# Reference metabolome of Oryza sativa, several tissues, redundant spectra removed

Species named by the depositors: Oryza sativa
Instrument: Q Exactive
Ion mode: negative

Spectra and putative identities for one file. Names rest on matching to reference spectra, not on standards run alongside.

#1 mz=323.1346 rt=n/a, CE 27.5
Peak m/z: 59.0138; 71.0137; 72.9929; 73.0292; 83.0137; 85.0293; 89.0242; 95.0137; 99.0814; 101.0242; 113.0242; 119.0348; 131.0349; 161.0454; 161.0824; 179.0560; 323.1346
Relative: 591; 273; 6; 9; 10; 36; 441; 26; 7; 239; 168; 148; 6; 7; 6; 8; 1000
label: C2H3O2-; C3H3O2-; -; -; -; C4H5O2-; C3H5O3-; C5H3O2-; -; C4H5O3-; C5H5O3-; C4H7O4-; -; -; -; -; C13H23O9- (precursor)
-> Composition C13H23O9-; not identified further. Confidence 1.00.

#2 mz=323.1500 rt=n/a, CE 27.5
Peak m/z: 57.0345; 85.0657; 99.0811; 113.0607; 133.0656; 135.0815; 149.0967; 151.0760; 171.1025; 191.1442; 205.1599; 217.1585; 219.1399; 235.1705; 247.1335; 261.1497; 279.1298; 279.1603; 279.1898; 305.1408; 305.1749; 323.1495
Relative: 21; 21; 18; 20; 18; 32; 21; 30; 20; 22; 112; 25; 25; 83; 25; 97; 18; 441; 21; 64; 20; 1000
label: C3H5O-; C5H9O-; C6H11O-; C6H9O2-; C9H9O- (loss of C8H14O5); C9H11O- (loss of C8H12O5); C10H13O- (loss of C7H10O5); C9H11O2- (loss of C8H12O4); C9H15O3- (loss of C8H8O3); C13H19O- (loss of C4H4O5); C14H21O- (loss of C3H2O5); -; C14H19O2- (loss of C3H4O4); C15H23O2- (loss of C2O4); C15H19O3- (loss of C2H4O3); C16H21O3- (loss of CH2O3); -; C16H23O4- (loss of CO2); -; C17H21O5- (loss of H2O); -; C17H23O6- (precursor)
-> Ion C17H23O6-, likely [M-H]- of C17H24O6; structure open. Confidence 0.82.
Candidates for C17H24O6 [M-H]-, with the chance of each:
CC1(C(=O)O)CCCC2(C)C3CC(=O)OC3(CC(=O)O)CCC12: 0.09
C=C(C(=O)O)C1CC(CC(=O)O)C2(C)CCCC(=C)C2(OO)C1: 0.03
none of these: 0.88

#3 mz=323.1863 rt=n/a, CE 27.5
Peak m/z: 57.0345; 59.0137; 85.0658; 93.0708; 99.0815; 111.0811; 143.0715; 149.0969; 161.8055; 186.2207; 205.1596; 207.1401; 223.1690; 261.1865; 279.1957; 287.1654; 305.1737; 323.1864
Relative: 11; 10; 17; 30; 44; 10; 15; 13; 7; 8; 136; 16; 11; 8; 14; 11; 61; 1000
label: C3H5O-; C2H3O2-; C5H9O-; C7H9-; C6H11O-; C7H11O-; C7H11O3- (loss of C11H16O2); C10H13O- (loss of C8H14O4); -; -; C14H21O- (loss of C4H6O4); C13H19O2- (loss of C5H8O3); -; C17H25O2- (loss of CH2O3); C17H27O3- (loss of CO2); C18H23O3- (loss of 2 H2O); -; C18H27O5- (precursor)
-> Ion C18H27O5-, likely [M-H]- of C18H28O5; structure open. Confidence 0.96.

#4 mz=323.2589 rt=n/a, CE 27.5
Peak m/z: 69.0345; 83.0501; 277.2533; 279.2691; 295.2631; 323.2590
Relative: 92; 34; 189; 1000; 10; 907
label: C4H5O-; -; C19H33O- (loss of CH2O2); C19H35O- (loss of CO2); -; C20H35O3- (precursor)
-> Composition C20H35O3-; not identified further. Confidence 1.00.

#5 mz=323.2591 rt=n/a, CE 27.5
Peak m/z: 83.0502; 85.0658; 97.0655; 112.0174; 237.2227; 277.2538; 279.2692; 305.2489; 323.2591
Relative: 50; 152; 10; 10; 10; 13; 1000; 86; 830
label: C5H7O-; C5H9O-; -; -; -; -; C19H35O- (loss of CO2); C20H33O2- (loss of H2O); C20H35O3- (precursor)
-> Composition C20H35O3-; not identified further. Confidence 1.00.

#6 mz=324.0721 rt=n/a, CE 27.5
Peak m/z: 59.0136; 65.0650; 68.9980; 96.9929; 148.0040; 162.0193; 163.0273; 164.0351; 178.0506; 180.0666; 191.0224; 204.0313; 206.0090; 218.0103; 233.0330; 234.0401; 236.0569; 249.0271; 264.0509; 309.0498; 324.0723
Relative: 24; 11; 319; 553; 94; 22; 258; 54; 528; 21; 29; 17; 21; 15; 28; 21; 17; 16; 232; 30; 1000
label: C2H3O2-; -; C3HO2-; C4HO3-; -; -; C8H5NO3-•; C8H6NO3- (loss of C6H8O5); C9H8NO3- (loss of C5H6O5); -; -; -; -; -; -; -; -; -; C12H10NO6- (loss of C2H4O2); -; C14H14NO8- (precursor)
-> Composition C14H14NO8-; not identified further. Confidence 0.99.

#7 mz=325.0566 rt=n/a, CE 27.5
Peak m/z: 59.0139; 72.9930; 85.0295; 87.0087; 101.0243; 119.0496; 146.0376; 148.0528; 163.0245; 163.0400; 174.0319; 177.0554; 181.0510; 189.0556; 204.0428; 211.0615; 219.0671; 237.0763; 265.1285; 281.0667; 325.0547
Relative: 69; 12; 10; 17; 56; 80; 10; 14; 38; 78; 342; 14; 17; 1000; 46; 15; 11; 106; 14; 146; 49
label: C2H3O2-; -; -; -; C4H5O3-; C8H7O-; -; -; -; C9H7O3- (loss of C5H6O6); C10H6O3-•; -; -; C11H9O3- (loss of C3H4O6); -; -; -; C12H13O5- (loss of C2O4); -; C13H13O7- (loss of CO2); C14H13O9- (precursor)
-> Ion formula probably C14H13O9-. Confidence 0.79.

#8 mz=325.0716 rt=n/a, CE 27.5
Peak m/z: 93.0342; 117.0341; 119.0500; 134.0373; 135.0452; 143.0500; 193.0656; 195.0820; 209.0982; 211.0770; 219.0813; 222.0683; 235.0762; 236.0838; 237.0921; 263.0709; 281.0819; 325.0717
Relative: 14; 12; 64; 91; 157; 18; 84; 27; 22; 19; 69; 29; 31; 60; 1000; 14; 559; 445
label: -; -; C8H7O-; -; C8H7O2- (loss of C10H6O4); -; C14H9O- (loss of C4H4O5); -; -; -; C16H11O- (loss of C2H2O5); -; -; -; C16H13O2- (loss of C2O4); -; C17H13O4- (loss of CO2); C18H13O6- (precursor)
-> Composition C18H13O6-; not identified further. Confidence 1.00.

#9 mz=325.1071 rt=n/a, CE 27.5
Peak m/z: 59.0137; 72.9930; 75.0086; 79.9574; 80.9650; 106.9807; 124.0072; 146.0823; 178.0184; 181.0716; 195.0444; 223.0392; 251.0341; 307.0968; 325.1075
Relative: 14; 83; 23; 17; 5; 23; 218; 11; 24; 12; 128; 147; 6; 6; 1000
label: C2H3O2-; C2HO3-; C2H3O3-; -; -; C2H3O3S-; C2H6NO3S-; C6H12NO3- (loss of C5H9NO4S); C5H8NO4S- (loss of C6H13NO3); C6H13O6- (loss of C5H8N2OS); C5H11N2O4S- (loss of C6H10O3); C6H11N2O5S- (loss of C5H10O2); -; -; C11H21N2O7S- (precursor)
-> Composition C11H21N2O7S-; not identified further. Class: Carboxylic acids and derivatives. Confidence 1.00.

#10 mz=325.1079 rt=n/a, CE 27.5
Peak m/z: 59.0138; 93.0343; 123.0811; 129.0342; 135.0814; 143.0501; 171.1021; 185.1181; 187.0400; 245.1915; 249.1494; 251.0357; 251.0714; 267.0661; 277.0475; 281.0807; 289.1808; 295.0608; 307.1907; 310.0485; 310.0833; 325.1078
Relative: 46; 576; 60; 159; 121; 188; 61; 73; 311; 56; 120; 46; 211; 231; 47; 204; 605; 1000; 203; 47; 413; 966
label: C2H3O2-; C6H5O-; C8H11O-; C9H5O- (loss of C10H12O4); C9H11O- (loss of C10H6O4); C10H7O- (loss of C9H10O4); -; -; C11H7O3- (loss of C8H10O2); -; -; -; C16H11O3- (loss of C3H6O2); C16H11O4- (loss of C3H6O); -; -; -; C17H11O5- (loss of C2H6); -; -; -; C19H17O5- (precursor)
-> Composition C19H17O5-; not identified further. Confidence 0.99.

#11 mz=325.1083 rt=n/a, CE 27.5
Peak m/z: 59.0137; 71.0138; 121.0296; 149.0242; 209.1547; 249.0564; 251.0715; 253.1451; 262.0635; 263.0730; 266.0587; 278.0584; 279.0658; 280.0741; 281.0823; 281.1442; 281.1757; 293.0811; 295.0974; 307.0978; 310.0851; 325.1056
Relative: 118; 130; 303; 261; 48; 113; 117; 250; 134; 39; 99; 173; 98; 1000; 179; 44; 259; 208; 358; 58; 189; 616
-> No annotation.

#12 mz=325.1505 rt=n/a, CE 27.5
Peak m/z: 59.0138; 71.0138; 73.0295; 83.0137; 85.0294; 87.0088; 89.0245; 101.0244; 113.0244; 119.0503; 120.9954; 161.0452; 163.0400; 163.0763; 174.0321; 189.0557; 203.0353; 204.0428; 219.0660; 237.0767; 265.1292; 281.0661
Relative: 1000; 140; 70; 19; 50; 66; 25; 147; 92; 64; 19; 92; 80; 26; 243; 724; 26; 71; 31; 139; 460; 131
label: C2H3O2-; C3H3O2-; C3H5O2-; -; C4H5O2-; C3H3O3-; -; C4H5O3-; C5H5O3-; C8H7O-; -; C6H9O5- (loss of C7H16O4); C9H7O3- (loss of C4H18O6); -; C10H6O3-•; -; -; -; -; C12H13O5- (loss of CH12O4); C11H21O7- (loss of C2H4O2); -
-> Composition C13H25O9-; not identified further. Confidence 1.00.

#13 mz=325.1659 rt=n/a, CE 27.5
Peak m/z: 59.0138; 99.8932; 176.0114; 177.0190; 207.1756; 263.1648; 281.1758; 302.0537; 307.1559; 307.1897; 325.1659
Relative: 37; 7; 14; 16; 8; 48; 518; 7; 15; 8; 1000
label: C2H3O2-; -; -; -; -; C16H23O3- (loss of CH2O3); C16H25O4- (loss of CO2); -; -; -; C17H25O6- (precursor)
-> Ion formula probably C17H25O6-. Confidence 0.85.

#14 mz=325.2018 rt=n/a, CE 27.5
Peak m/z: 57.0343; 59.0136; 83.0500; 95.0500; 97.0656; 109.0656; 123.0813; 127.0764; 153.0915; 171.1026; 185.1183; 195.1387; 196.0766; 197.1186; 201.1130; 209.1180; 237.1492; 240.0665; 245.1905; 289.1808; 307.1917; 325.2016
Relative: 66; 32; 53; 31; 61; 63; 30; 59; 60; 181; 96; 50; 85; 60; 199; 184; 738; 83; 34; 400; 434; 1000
label: C3H5O-; C2H3O2-; C5H7O-; C6H7O-; C6H9O-; C7H9O-; C8H11O-; C7H11O2- (loss of C11H18O3); C9H13O2- (loss of C9H16O3); C9H15O3- (loss of C9H14O2); C10H17O3- (loss of C8H12O2); C12H19O2- (loss of C6H10O3); -; C11H17O3- (loss of C7H12O2); C10H17O4- (loss of C8H12O); C12H17O3- (loss of C6H12O2); C14H21O3- (loss of C4H8O2); -; C17H25O- (loss of CH4O4); C18H25O3- (loss of 2 H2O); C18H27O4- (loss of H2O); C18H29O5- (precursor)
-> Ion C18H29O5-, likely [M-H]- of C18H30O5; structure open. Confidence 0.98.

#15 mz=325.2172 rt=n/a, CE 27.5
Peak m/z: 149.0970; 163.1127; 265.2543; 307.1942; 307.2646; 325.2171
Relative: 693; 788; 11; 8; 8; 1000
label: C10H13O- (loss of C12H16O); C11H15O- (loss of C11H14O); -; -; -; C22H29O2- (precursor)
-> Ion C22H29O2-, likely [M-H]- of C22H30O2; structure open. Confidence 0.99.
Candidates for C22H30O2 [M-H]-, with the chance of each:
Cc1cc(Cc2cc(C)cc(C(C)(C)C)c2O)c(O)c(C(C)C)c1: 0.19
Cc1cc(Cc2cccc(C(C)(C)C)c2O)c(O)c(C(C)(C)C)c1: 0.05
Cc1cc(Cc2cc(C(C)(C)C)ccc2O)c(O)c(C(C)(C)C)c1: 0.04
Cc1cc(O)c(C(C)C)cc1Cc1cc(C(C)(C)C)c(O)cc1C: 0.03
Cc1cc(C(C)(C)C)cc(Cc2cc(C(C)(C)C)ccc2O)c1O (in silico): 0.03
none of these: 0.66

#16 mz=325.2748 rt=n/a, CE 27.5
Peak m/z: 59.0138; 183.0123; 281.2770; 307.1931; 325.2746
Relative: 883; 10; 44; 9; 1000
label: C2H3O2-; -; -; -; C20H37O3- (precursor)
-> Composition C20H37O3-; not identified further. Confidence 0.99.

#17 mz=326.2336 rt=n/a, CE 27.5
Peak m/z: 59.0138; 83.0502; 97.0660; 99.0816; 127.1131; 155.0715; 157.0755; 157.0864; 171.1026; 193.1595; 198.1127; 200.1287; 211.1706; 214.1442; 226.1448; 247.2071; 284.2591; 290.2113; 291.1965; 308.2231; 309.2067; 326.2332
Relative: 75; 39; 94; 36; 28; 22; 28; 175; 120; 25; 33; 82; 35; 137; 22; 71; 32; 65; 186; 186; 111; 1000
label: C2H3O2-; C5H7O-; C6H9O-; C6H11O-; C8H15O- (loss of C10H17NO3); C8H11O3- (loss of C10H21NO); -; C8H13O3- (loss of C10H19NO); C9H15O3- (loss of C9H17NO); C13H21O- (loss of C5H11NO3); -; C10H18NO3- (loss of C8H14O); C13H23O2- (loss of C5H9NO2); C11H20NO3- (loss of C7H12O); C12H20NO3- (loss of C6H12O); C17H27O- (loss of CH5NO3); -; -; C18H27O3- (loss of H2O + NH3); C18H30NO3- (loss of H2O); C18H29O4- (loss of NH3); C18H32NO4- (precursor)
-> Ion C18H32NO4-, likely [M-H]- of C18H33NO4; structure open. Confidence 0.91.
Candidates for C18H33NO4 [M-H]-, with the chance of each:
9-nitrooctadecenoic acid, CCCCCCCCC=C(CCCCCCCC(=O)O)[N+](=O)[O-]: 0.07
N,18-dihydroxy-18-oxooctadeca-6,9-dien-9-amine oxide, CCCCCC=CCC(=CCCCCCCCC(=O)O)[NH+]([O-])O: 0.06
none of these: 0.87

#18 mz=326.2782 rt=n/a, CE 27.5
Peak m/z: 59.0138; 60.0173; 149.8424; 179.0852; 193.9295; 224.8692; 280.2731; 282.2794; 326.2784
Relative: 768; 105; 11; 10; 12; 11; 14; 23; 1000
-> Unassigned.

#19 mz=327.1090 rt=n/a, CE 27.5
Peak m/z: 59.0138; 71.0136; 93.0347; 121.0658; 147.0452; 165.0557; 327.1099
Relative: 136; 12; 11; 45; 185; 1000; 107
label: C2H3O2-; -; -; C8H9O-; C9H7O2- (loss of C6H12O6); C9H9O3- (loss of C6H10O5); C15H19O8- (precursor)
-> Ion C15H19O8-, likely [M-H]- of C15H20O8; structure open. Confidence 0.99.

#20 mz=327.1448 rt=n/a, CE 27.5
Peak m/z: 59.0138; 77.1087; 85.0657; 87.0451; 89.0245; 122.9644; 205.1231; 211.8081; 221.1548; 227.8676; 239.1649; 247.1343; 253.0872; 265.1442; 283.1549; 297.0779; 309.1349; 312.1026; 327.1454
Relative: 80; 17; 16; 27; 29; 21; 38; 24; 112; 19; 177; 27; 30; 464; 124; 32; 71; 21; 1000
label: C2H3O2-; -; -; C4H7O2-; C3H5O3-; -; C13H17O2- (loss of C3H6O5); -; C14H21O2- (loss of C2H2O5); -; C14H23O3- (loss of C2O4); C15H19O3- (loss of CH4O4); -; C15H21O4- (loss of CH2O3); C15H23O5- (loss of CO2); -; C16H21O6- (loss of H2O); -; C16H23O7- (precursor)
-> Ion C16H23O7-, likely [M-H]- of C16H24O7; structure open. Confidence 0.98.

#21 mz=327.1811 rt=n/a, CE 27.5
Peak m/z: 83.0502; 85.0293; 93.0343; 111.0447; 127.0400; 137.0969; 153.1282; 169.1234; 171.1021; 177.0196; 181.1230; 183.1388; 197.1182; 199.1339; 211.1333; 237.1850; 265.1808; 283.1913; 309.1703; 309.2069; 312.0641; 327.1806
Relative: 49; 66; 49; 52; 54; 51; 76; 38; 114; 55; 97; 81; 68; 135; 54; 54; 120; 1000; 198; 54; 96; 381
label: C5H7O-; C4H5O2-; C6H5O-; C6H7O2-; C6H7O3-; C9H13O- (loss of C8H14O5); C10H17O- (loss of C7H10O5); -; C9H15O3- (loss of C8H12O3); C9H5O4- (loss of C8H22O2); C11H17O2- (loss of C6H10O4); C11H19O2- (loss of C6H8O4); C11H17O3- (loss of C6H10O3); C11H19O3- (loss of C6H8O3); C12H19O3- (loss of C5H8O3); -; C16H25O3- (loss of CH2O3); C16H27O4- (loss of CO2); C17H25O5- (loss of H2O); -; -; C17H27O6- (precursor)
-> Ion C17H27O6-, likely [M-H]- of C17H28O6; structure open. Confidence 0.94.

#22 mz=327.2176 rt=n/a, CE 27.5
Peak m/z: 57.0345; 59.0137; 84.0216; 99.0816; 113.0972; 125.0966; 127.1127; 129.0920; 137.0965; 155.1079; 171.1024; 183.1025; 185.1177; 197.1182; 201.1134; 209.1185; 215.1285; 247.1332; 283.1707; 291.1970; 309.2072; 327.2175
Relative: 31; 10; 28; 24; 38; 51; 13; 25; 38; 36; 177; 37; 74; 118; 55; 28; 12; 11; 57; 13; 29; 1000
label: C3H5O-; C2H3O2-; -; C6H11O-; C7H13O-; C8H13O-; C8H15O-; C7H13O2- (loss of C11H18O3); C9H13O- (loss of C9H18O4); C9H15O2- (loss of C9H16O3); C9H15O3- (loss of C9H16O2); C10H15O3- (loss of C8H16O2); C10H17O3- (loss of C8H14O2); C11H17O3- (loss of C7H14O2); C10H17O4- (loss of C8H14O); C12H17O3- (loss of C6H14O2); C11H19O4- (loss of C7H12O); C15H19O3- (loss of C3H12O2); -; C18H27O3- (loss of 2 H2O); C18H29O4- (loss of H2O); C18H31O5- (precursor)
-> Ion C18H31O5-, likely [M-H]- of C18H32O5; structure open. Confidence 0.95.

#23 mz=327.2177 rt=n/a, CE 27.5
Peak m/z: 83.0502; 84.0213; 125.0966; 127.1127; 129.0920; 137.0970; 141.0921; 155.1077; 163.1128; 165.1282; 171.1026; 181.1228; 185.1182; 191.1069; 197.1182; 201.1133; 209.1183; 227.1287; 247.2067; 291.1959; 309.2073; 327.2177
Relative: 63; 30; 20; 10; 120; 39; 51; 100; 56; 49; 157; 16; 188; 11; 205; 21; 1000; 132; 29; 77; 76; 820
label: -; -; C8H13O-; C8H15O-; C7H13O2- (loss of C11H18O3); C9H13O- (loss of C9H18O4); -; C9H15O2- (loss of C9H16O3); -; -; C9H15O3- (loss of C9H16O2); C11H17O2- (loss of C7H14O3); -; -; C11H17O3- (loss of C7H14O2); C10H17O4- (loss of C8H14O); C12H17O3- (loss of C6H14O2); C12H19O4- (loss of C6H12O); -; C18H27O3- (loss of 2 H2O); C18H29O4- (loss of H2O); C18H31O5- (precursor)
-> Level 3: related to FA 18:1;O3, with -H2 (-2.0157 Da). Ion C18H31O5-, neutral C18H32O5. The scaffold is a hypothesis.

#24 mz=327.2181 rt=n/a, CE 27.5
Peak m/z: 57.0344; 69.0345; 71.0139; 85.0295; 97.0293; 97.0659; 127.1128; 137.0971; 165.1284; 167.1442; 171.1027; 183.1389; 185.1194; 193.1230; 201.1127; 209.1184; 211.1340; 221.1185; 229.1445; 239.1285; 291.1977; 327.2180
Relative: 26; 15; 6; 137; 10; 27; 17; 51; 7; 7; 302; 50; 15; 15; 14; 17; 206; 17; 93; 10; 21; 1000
label: -; -; -; C4H5O2-; -; C6H9O-; C8H15O-; C9H13O- (loss of C9H18O4); C11H17O- (loss of C7H14O4); C11H19O- (loss of C7H12O4); C9H15O3- (loss of C9H16O2); C11H19O2- (loss of C7H12O3); C10H17O3- (loss of C8H14O2); C12H17O2- (loss of C6H14O3); -; C12H17O3- (loss of C6H14O2); C12H19O3- (loss of C6H12O2); -; C12H21O4- (loss of C6H10O); C13H19O4- (loss of C5H12O); C18H27O3- (loss of 2 H2O); C18H31O5- (precursor)
-> [M-H]- of FA 18:2;O3, C18H32O5; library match, given at the level the spectrum supports. The places of the oxygens and of any double bond are not determined.

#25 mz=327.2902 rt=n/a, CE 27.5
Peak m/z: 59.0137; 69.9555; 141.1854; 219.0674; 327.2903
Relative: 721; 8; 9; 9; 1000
label: C2H3O2-; -; -; -; C20H39O3- (precursor)
-> Composition C20H39O3-; not identified further. Confidence 0.97.
